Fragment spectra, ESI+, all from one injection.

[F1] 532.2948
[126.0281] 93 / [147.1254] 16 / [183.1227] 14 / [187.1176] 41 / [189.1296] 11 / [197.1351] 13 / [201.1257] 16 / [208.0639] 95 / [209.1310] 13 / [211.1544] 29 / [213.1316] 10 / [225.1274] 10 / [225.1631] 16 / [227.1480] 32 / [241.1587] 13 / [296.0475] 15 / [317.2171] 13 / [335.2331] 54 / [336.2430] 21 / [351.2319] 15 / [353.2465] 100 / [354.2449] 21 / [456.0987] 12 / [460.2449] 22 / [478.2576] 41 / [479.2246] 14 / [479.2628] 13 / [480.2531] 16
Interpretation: C26H46NO8S+; most likely C26H45NO8S as [M+H]+. No structure assigned. Likely class: Steroids and steroid derivatives. Estimated probability 0.91. Retention time: 2.9 min.
Annotated peaks: m/z 189.1296 C10H21OS+ | m/z 197.1351 C12H21S+ | m/z 201.1257 C14H17O+ | m/z 208.0639 C7H14NO4S+ | m/z 209.1310 C16H17+ | m/z 213.1316 C12H21OS+ | m/z 225.1274 C16H17O+ | m/z 225.1631 C17H21+ | m/z 227.1480 C13H23OS+ | m/z 241.1587 C17H21O+ | m/z 335.2331 C24H31O+
Chance of each structure for C26H45NO8S [M+H]+: CC(CCC(=O)NCCS(=O)(=O)O)C1CCC2C3C(O)CC4C(O)C(O)CCC4(C)C3CC(O)C12C: 0.12 | CC(CCC(=O)NCCS(=O)(=O)O)C1CCC2C3C(O)C(O)C4CC(O)CCC4(C)C3CC(O)C12C (in silico): 0.07 | CC(CCC(=O)NCCS(=O)(=O)O)C1CCC2(O)C3C(O)CC4CC(O)CC(O)C4(C)C3CCC12C: 0.04 | none of these: 0.77

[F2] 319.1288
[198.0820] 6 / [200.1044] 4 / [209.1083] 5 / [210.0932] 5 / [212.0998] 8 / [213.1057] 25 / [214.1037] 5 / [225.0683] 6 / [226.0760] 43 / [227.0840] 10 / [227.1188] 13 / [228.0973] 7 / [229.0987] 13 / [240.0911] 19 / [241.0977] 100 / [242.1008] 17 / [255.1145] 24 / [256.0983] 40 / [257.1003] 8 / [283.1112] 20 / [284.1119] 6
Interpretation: C16H19N2O5+; most likely C16H18N2O5 as [M+H]+. No structure assigned. Estimated probability 0.94. Retention time: 3.3 min.
Annotated peaks: m/z 209.1083 C14H13N2+ | m/z 210.0932 C14H12NO+ | m/z 227.1188 C14H15N2O+ | m/z 229.0987 C13H13N2O2+ | m/z 241.0977 C14H13N2O2+ | m/z 255.1145 C15H15N2O2+ | m/z 256.0983 C15H14NO3+
Chance of each structure for C16H18N2O5 [M+H]+: C=CC1=C(C)C(O)(C=C2NC(=O)C(CCC(=O)O)=C2C)NC1=O: 0.10 | C=CC1=C(C)C(=O)NC1(O)C=C1NC(=O)C(CCC(=O)O)=C1C: 0.08 | C=CC1=C(C)C(=O)NC1=CC1(O)NC(=O)C(CCC(=O)O)=C1C: 0.05 | none of these: 0.77

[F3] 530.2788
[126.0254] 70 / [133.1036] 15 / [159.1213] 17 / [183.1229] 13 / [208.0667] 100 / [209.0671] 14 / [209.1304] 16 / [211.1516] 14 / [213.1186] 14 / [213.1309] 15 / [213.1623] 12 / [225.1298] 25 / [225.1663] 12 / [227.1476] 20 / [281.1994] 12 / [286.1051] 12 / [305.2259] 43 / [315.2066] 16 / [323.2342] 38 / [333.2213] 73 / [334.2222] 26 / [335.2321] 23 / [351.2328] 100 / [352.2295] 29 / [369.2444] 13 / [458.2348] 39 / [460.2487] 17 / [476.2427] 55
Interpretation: Ion formula C26H44NO8S+; adduct and structure open. Likely class: Steroids and steroid derivatives. Estimated probability 0.96. Retention time: 3.3 min.
Annotated peaks: m/z 133.1036 C7H17S+ | m/z 159.1213 C9H19S+ | m/z 209.1304 C16H17+ | m/z 211.1516 C13H23S+ | m/z 213.1309 C12H21OS+ | m/z 213.1623 C16H21+ | m/z 225.1298 C13H21OS+ | m/z 225.1663 C14H25S+ | m/z 227.1476 C13H23OS+ | m/z 286.1051 C16H16NO4+ | m/z 323.2342 C23H31O+ | m/z 458.2348 C26H36NO4S+
Chance of each structure for C26H43NO8S [M+H]+: CC(C=CC(=O)NCCS(=O)(=O)O)C1CCC2C3C(O)C(O)C4CC(O)CCC4(C)C3CC(O)C12C: 0.12 | CC(CCC(=O)NCCS(=O)(=O)O)C1CCC2C3C(OO)C=C4CC(O)CCC4(C)C3CC(O)C12C (in silico): 0.03 | none of these: 0.85

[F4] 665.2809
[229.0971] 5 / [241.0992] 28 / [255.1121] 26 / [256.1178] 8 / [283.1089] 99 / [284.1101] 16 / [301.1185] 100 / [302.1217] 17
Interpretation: Ion formula C34H41N4O10+; adduct and structure open. Estimated probability 0.91. Retention time: 3.7 min.
Annotated peaks: m/z 229.0971 C13H13N2O2+ | m/z 255.1121 C15H15N2O2+ | m/z 301.1185 C16H17N2O4+

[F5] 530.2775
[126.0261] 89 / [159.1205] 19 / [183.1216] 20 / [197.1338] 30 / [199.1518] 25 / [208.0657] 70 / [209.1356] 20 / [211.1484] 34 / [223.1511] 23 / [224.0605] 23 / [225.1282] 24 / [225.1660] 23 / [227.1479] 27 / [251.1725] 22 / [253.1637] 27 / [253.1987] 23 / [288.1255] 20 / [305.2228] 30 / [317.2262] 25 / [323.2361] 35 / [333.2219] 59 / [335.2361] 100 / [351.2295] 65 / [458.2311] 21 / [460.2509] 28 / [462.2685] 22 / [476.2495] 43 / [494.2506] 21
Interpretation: Ion formula C26H44NO8S+; adduct and structure open. Likely class: Steroids and steroid derivatives. Estimated probability 0.96. Retention time: 3.7 min.
Annotated peaks: m/z 159.1205 C9H19S+ | m/z 183.1216 C11H19S+ | m/z 199.1518 C12H23S+ | m/z 208.0657 C7H14NO4S+ | m/z 209.1356 C13H21S+ | m/z 211.1484 C16H19+ | m/z 223.1511 C14H23S+ | m/z 224.0605 C7H14NO5S+ | m/z 225.1660 C14H25S+ | m/z 227.1479 C13H23OS+ | m/z 253.1987 C16H29S+ | m/z 305.2228 C23H29+ | m/z 323.2361 C23H31O+ | m/z 351.2295 C24H31O2+ | m/z 476.2495 C26H38NO5S+
Chance of each structure for C26H43NO8S [M+H]+: CC(C=CC(=O)NCCS(=O)(=O)O)C1CCC2C3C(O)C(O)C4CC(O)CCC4(C)C3CC(O)C12C: 0.12 | CC(CCC(=O)NCCS(=O)(=O)O)C1CCC2C3C(OO)C=C4CC(O)CCC4(C)C3CC(O)C12C (in silico): 0.03 | none of these: 0.85

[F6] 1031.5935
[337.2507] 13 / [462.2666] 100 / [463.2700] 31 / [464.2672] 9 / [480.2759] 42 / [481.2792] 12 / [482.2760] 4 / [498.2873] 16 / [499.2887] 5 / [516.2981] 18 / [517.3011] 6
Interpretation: Ion formula C52H91N2O14S2+; adduct and structure open. Likely class: Steroids and steroid derivatives. Estimated probability 1.00. Retention time: 3.8 min.
Chance of each structure for C26H45NO7S [2M+H]+: Taurocholic acid, CC(CCC(=O)NCCS(=O)(=O)O)C1CCC2C3C(O)CC4CC(O)CCC4(C)C3CC(O)C12C: 0.30 | CC1CC(O)CC2CC(O)C3C(CC(O)C4(C)C(C(C)CCC(=O)NCCS(=O)(=O)O)CCC34)C12: 0.03 | none of these: 0.67

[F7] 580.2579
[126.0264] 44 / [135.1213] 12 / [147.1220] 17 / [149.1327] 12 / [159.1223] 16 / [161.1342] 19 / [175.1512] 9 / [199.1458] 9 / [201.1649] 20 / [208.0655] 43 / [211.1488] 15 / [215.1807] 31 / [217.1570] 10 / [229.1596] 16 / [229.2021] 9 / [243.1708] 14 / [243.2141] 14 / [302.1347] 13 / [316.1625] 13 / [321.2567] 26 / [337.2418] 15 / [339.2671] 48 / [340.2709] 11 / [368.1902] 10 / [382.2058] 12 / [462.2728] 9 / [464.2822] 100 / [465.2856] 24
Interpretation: [M+H]+ of C26H45NO9S2: taurodeoxycholic acid 3-sulfate, CC(CCC(=O)NCCS(=O)(=O)O)C1CCC2C3CCC4CC(OS(=O)(=O)O)CCC4(C)C3CC(O)C12C, or an isomer much like it. Likely class: Steroids and steroid derivatives. Estimated probability 0.90. Retention time: 3.8 min.
Annotated peaks: m/z 149.1327 C11H17+ | m/z 161.1342 C9H21S+ | m/z 175.1512 C10H23S+ | m/z 199.1458 C15H19+ | m/z 208.0655 C7H14NO4S+ | m/z 211.1488 C16H19+ | m/z 217.1570 C15H21O+ | m/z 243.2141 C15H31S+ | m/z 316.1625 C11H26NO9+ | m/z 321.2567 C24H33+ | m/z 337.2418 C17H37O4S+ | m/z 339.2671 C24H35O+
Chance of each structure for C26H45NO9S2 [M+H]+: taurodeoxycholic acid 3-sulfate, CC(CCC(=O)NCCS(=O)(=O)O)C1CCC2C3CCC4CC(OS(=O)(=O)O)CCC4(C)C3CC(O)C12C: 0.35 | Taurochenodeoxycholic acid 3-sulfate, CC(CCC(=O)NCCS(=O)(=O)O)C1CCC2C3C(O)CC4CC(OS(=O)(=O)O)CCC4(C)C3CCC12C: 0.03 | none of these: 0.62

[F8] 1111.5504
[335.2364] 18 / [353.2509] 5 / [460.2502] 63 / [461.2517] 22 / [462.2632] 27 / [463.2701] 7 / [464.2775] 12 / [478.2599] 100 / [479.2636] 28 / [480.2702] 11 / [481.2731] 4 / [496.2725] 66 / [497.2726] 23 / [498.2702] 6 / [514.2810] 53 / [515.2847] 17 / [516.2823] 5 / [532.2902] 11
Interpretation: No annotation. Retention time: 3.8 min.

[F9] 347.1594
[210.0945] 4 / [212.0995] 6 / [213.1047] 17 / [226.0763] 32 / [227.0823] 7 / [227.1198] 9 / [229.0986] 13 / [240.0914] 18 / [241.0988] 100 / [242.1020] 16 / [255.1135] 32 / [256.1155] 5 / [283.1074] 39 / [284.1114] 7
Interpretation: C18H23N2O5+; most likely C18H22N2O5 as [M+H]+. No structure assigned. Estimated probability 0.95. Retention time: 4.2 min.
Annotated peaks: m/z 227.1198 C14H15N2O+ | m/z 229.0986 C13H13N2O2+ | m/z 241.0988 C14H13N2O2+ | m/z 255.1135 C15H15N2O2+ | m/z 283.1074 C16H15N2O3+

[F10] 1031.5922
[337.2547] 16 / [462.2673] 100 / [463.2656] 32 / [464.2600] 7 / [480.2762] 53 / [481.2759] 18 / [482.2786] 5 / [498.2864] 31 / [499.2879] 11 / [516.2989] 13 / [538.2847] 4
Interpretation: Ion formula C52H91N2O14S2+; adduct and structure open. Likely class: Steroids and steroid derivatives. Estimated probability 1.00. Retention time: 4.5 min.

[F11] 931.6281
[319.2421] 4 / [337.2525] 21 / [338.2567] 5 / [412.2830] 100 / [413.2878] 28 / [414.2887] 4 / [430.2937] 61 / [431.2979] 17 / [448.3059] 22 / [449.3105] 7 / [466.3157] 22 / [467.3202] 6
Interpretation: Ion formula C52H87N2O12+; adduct and structure open. Likely class: Steroids and steroid derivatives. Estimated probability 1.00. Retention time: 4.5 min.
Annotated peaks: m/z 319.2421 C24H31+ | m/z 337.2525 C24H33O+ | m/z 412.2830 C26H38NO3+ | m/z 430.2937 C26H40NO4+ | m/z 448.3059 C26H42NO5+ | m/z 466.3157 C26H44NO6+
Chance of each structure for C26H43NO6 [2M+H]+: glycocholic acid, CC(CCC(=O)NCC(=O)O)C1CCC2C3C(O)CC4CC(O)CCC4(C)C3CC(O)C12C: 0.30 | none of these: 0.70

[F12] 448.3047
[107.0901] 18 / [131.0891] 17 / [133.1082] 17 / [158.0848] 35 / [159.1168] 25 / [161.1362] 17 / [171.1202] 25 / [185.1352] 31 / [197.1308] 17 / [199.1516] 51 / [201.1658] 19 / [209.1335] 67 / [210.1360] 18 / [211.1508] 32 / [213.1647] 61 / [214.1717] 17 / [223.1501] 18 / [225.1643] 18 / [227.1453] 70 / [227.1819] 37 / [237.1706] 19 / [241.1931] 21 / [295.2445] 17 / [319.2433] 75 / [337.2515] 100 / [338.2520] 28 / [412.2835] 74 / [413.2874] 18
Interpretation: Ion formula C26H42NO5+; adduct and structure open. Likely class: Steroids and steroid derivatives. Estimated probability 1.00. May be an in-source fragment of F11. Retention time: 4.5 min.
Annotated peaks: m/z 159.1168 C12H15+ | m/z 197.1308 C15H17+ | m/z 209.1335 C16H17+ | m/z 213.1647 C16H21+ | m/z 223.1501 C17H19+ | m/z 225.1643 C17H21+ | m/z 237.1706 C11H25O5+ | m/z 241.1931 C18H25+ | m/z 295.2445 C22H31+ | m/z 319.2433 C24H31+ | m/z 337.2515 C24H33O+ | m/z 412.2835 C26H38NO3+

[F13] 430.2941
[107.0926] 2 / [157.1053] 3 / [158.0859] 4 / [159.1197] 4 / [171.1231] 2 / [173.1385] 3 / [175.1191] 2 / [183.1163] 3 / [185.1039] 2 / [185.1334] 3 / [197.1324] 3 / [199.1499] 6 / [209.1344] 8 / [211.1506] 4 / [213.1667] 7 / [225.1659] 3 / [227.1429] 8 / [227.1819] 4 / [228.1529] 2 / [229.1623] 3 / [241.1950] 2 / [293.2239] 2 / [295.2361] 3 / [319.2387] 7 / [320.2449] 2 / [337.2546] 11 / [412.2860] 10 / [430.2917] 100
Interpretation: Ion formula C26H40NO4+; adduct and structure open. Likely class: Steroids and steroid derivatives. Estimated probability 1.00. Retention time: 4.6 min.
Annotated peaks: m/z 183.1163 C14H15+ | m/z 185.1334 C14H17+ | m/z 197.1324 C15H17+ | m/z 199.1499 C15H19+ | m/z 209.1344 C16H17+ | m/z 227.1429 C16H19O+ | m/z 241.1950 C18H25+ | m/z 293.2239 C22H29+ | m/z 319.2387 C24H31+ | m/z 337.2546 C24H33O+ | m/z 412.2860 C26H38NO3+ | m/z 430.2917 C26H40NO4+ (precursor)

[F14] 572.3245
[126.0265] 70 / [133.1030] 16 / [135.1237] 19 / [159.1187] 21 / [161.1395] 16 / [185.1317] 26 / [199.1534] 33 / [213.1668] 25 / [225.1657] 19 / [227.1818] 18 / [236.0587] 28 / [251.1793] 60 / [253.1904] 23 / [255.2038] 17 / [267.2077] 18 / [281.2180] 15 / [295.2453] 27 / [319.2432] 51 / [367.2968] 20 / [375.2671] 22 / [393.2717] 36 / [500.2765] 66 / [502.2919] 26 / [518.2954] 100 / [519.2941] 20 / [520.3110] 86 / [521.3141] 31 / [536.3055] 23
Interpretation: Ion formula C29H50NO8S+; adduct and structure open. Likely class: Steroids and steroid derivatives. Estimated probability 0.98. Retention time: 4.6 min.
Annotated peaks: m/z 133.1030 C7H17S+ | m/z 159.1187 C9H19S+ | m/z 185.1317 C14H17+ | m/z 213.1668 C13H25S+ | m/z 227.1818 C14H27S+ | m/z 236.0587 C8H14NO5S+ | m/z 251.1793 C19H23+ | m/z 267.2077 C20H27+ | m/z 295.2453 C19H35S+ | m/z 319.2432 C21H35S+ | m/z 367.2968 C26H39O+ | m/z 518.2954 C29H44NO5S+ | m/z 519.2941 C26H47O8S+ | m/z 536.3055 C29H46NO6S+

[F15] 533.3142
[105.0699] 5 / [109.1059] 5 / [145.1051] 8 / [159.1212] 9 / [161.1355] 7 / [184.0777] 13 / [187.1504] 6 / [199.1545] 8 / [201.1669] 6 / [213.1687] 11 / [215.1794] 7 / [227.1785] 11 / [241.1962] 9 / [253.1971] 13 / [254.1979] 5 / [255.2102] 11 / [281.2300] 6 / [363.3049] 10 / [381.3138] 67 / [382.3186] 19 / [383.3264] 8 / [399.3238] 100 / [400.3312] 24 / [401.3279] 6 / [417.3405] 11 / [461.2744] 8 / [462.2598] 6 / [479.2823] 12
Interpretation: [M+H]+ of C27H48O8S; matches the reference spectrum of CC(CCCC(C)(O)COS(=O)(=O)O)C1CCC2C3C(O)CC4CC(O)CCC4(C)C3CC(O)C12C. Belongs to Lipids and lipid-like molecules / Steroids and steroid derivatives. Retention time: 4.9 min.
Annotated peaks: m/z 145.1051 C8H17S+ | m/z 159.1212 C9H19S+ | m/z 161.1355 C9H21S+ | m/z 187.1504 C11H23S+ | m/z 201.1669 C12H25S+ | m/z 213.1687 C13H25S+ | m/z 215.1794 C16H23+ | m/z 227.1785 C17H23+ | m/z 255.2102 C19H27+ | m/z 281.2300 C18H33S+ | m/z 363.3049 C24H43S+ | m/z 381.3138 C24H45OS+ | m/z 417.3405 C24H49O3S+ | m/z 461.2744 C27H41O4S+ | m/z 479.2823 C27H43O5S+

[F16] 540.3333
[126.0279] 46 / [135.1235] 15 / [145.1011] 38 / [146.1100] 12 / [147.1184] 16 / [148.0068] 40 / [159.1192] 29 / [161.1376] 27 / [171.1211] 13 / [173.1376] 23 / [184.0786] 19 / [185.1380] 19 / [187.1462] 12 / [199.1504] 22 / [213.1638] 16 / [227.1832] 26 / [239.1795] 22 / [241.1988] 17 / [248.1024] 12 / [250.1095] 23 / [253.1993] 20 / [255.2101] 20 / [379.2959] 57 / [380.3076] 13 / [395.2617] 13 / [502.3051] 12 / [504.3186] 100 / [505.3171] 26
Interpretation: Ion formula C29H50NO6S+; adduct and structure open. Likely class: Steroids and steroid derivatives. Estimated probability 0.99. Retention time: 4.9 min.
Annotated peaks: m/z 145.1011 C11H13+ | m/z 147.1184 C8H19S+ | m/z 148.0068 C4H6NO3S+ | m/z 159.1192 C9H19S+ | m/z 171.1211 C10H19S+ | m/z 184.0786 C9H14NOS+ | m/z 187.1462 C14H19+ | m/z 199.1504 C12H23S+ | m/z 213.1638 C16H21+ | m/z 227.1832 C14H27S+ | m/z 239.1795 C18H23+ | m/z 241.1988 C15H29S+ | m/z 253.1993 C16H29S+ | m/z 255.2101 C19H27+ | m/z 379.2959 C27H39O+ | m/z 504.3186 C29H46NO4S+

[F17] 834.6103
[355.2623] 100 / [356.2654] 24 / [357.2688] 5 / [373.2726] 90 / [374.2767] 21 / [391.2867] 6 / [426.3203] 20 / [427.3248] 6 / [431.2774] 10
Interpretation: Ion formula C48H84NO10+; adduct and structure open. Likely class: Steroids and steroid derivatives. Estimated probability 0.97. Retention time: 5.0 min.
Annotated peaks: m/z 355.2623 C24H35O2+ | m/z 373.2726 C24H37O3+ | m/z 426.3203 C24H44NO5+ | m/z 431.2774 C26H39O5+

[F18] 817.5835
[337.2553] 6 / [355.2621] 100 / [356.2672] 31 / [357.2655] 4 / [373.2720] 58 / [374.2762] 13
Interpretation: Ion formula C48H81O10+; adduct and structure open. Likely class: Steroids and steroid derivatives. Estimated probability 1.00. Retention time: 5.0 min.
Annotated peaks: m/z 355.2621 C24H35O2+ | m/z 357.2655 C20H37O5+ | m/z 373.2720 C24H37O3+
Chance of each structure for C24H40O5 [2M+H]+: cholic acid, CC(CCC(=O)O)C1CCC2C3C(O)CC4CC(O)CCC4(C)C3CC(O)C12C: 0.30 | none of these: 0.70

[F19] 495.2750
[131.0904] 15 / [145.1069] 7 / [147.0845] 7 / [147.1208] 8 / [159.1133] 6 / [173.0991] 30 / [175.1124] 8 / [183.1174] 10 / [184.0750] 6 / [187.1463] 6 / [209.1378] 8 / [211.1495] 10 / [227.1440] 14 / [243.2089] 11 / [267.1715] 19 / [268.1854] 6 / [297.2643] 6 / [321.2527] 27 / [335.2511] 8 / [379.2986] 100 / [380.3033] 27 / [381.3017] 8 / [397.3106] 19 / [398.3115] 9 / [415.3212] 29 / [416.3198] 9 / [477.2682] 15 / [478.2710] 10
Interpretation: Ion formula C27H43O6S+; adduct and structure open. Estimated probability 0.96. Retention time: 5.4 min.
Annotated peaks: m/z 131.0904 C7H15S+ | m/z 147.0845 C7H15OS+ | m/z 147.1208 C8H19S+ | m/z 173.0991 C9H17OS+ | m/z 175.1124 C12H15O+ | m/z 183.1174 C14H15+ | m/z 187.1463 C14H19+ | m/z 209.1378 C9H21O5+ | m/z 243.2089 C18H27+ | m/z 267.1715 C19H23O+ | m/z 379.2986 C24H43OS+ | m/z 397.3106 C27H41O2+ | m/z 415.3212 C27H43O3+ | m/z 477.2682 C27H41O5S+

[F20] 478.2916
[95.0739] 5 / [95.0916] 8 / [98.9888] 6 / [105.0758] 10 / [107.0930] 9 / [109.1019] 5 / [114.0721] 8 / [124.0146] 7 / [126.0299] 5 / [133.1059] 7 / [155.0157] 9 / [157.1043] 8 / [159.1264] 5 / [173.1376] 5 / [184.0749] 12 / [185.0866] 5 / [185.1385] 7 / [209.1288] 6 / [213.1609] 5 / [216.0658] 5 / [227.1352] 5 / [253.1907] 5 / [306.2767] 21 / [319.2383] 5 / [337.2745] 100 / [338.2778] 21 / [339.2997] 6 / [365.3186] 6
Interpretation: Ion formula C23H45NO7P+; adduct and structure open. Likely class: Glycerophospholipids. Estimated probability 0.98. Retention time: 5.7 min.
Annotated peaks: m/z 109.1019 C8H13+ | m/z 124.0146 C2H7NO3P+ | m/z 126.0299 C2H9NO3P+ | m/z 209.1288 C9H22O3P+ | m/z 216.0658 C12H10NO3+ | m/z 253.1907 C12H30O3P+ | m/z 306.2767 C20H36NO+ | m/z 319.2383 C17H36O3P+ | m/z 337.2745 C21H37O3+

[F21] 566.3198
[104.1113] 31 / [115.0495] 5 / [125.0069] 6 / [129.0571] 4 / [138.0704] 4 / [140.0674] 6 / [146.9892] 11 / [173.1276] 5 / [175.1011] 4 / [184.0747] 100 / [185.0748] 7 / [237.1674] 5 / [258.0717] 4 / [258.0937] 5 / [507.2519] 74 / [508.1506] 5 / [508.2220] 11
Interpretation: Ion formula C28H50NNaO7P+; adduct and structure open. Likely class: Glycerophospholipids. Estimated probability 1.00. Retention time: 5.8 min.
Annotated peaks: m/z 140.0674 C5H11NNaO2+ | m/z 507.2519 C25H41NaO7P+

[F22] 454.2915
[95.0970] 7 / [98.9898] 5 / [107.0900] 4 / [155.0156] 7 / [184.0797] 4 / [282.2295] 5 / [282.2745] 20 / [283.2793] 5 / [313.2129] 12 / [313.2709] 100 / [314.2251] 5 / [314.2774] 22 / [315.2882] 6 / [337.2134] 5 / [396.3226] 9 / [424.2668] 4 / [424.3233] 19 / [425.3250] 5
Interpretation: lysophosphatidylethanolamine; LPE 16:0; C21H44NO7P; [M+H]+. The spectrum gives chain length, not branching or attachment site. Retention time: 5.8 min.
Annotated peaks: m/z 313.2129 C14H34O5P+ | m/z 313.2709 C19H37O3+ | m/z 315.2882 C19H39O3+ | m/z 337.2134 C16H34O5P+

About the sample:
Source given for the study: animalia
Mass spectrometer: maXis
Preparation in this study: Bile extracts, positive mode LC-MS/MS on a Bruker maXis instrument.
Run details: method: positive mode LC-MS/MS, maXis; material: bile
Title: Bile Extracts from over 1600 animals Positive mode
